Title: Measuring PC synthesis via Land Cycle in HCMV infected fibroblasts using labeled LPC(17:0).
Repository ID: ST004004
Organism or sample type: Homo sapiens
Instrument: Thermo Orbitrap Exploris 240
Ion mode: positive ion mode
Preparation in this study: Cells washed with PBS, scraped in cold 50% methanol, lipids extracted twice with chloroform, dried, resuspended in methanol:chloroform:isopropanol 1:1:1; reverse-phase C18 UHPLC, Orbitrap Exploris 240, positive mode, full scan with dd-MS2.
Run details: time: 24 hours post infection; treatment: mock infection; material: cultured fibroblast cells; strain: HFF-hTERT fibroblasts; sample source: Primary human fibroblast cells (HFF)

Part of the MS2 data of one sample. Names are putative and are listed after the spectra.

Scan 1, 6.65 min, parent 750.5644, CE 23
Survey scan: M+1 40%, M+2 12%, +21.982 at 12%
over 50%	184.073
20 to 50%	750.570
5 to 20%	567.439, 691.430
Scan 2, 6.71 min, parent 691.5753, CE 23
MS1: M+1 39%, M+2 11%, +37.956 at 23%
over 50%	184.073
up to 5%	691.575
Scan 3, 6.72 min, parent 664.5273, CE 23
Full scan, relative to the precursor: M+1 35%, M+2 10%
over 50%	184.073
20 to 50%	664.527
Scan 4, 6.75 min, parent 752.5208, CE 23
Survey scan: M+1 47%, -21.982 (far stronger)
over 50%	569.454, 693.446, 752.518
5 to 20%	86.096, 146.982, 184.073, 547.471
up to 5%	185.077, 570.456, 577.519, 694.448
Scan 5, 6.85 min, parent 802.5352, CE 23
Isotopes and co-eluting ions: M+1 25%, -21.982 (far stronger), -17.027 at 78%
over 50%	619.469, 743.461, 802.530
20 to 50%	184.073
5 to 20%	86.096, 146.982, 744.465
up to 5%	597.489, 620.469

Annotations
1 (750.5644): Ion formula C40H81NO9P+; adduct and structure open. Class: Glycerophospholipids.
Candidates for C40H81NO9P [M]+, with the chance of each: 23% CCCCCCCCCCCCCCCC(=O)OC(C(=O)CCCCCCCCCCCCCCC)C(COP(=O)(O)OCC[N+](C)(C)C)OO; 77% not listed
Peak assignments: m/z 184.073 C5H15NO4P+; m/z 567.439 C30H64O7P+; m/z 750.570 C40H81NO9P+ precursor
2 (691.5753): Ion C38H80N2O6P+, likely [M+H]+ of C38H79N2O6P; structure open. Class: Sphingolipids.
Peak assignments: m/z 184.073 C5H15NO4P+; m/z 691.575 C38H80N2O6P+ precursor
3 (664.5273): [M+H]+ of PC O-28:0, C36H74NO7P.
Peak assignments: m/z 184.073 C5H15NO4P+; m/z 664.527 C36H75NO7P+ precursor
4 (752.5208): Ion C40H76NNaO8P+, likely [M+Na]+ of C40H76NO8P; structure open. Class: Glycerophospholipids.
Peak assignments: m/z 86.096 C5H12N+; m/z 146.982 C2H5NaO4P+; m/z 547.471 C35H63O4+; m/z 693.446 C37H67NaO8P+ (loss of C3H9N); m/z 752.518 C40H76NNaO8P+ precursor
5 (802.5352): C44H78NO8P, [M+Na]+: PC 36:5 or an isomer (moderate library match). Only the total of carbons and double bonds is known.
Peak assignments: m/z 146.982 C2H5NaO4P+; m/z 743.461 C41H69NaO8P+ (loss of C3H9N); m/z 802.530 C44H78NNaO8P+ precursor
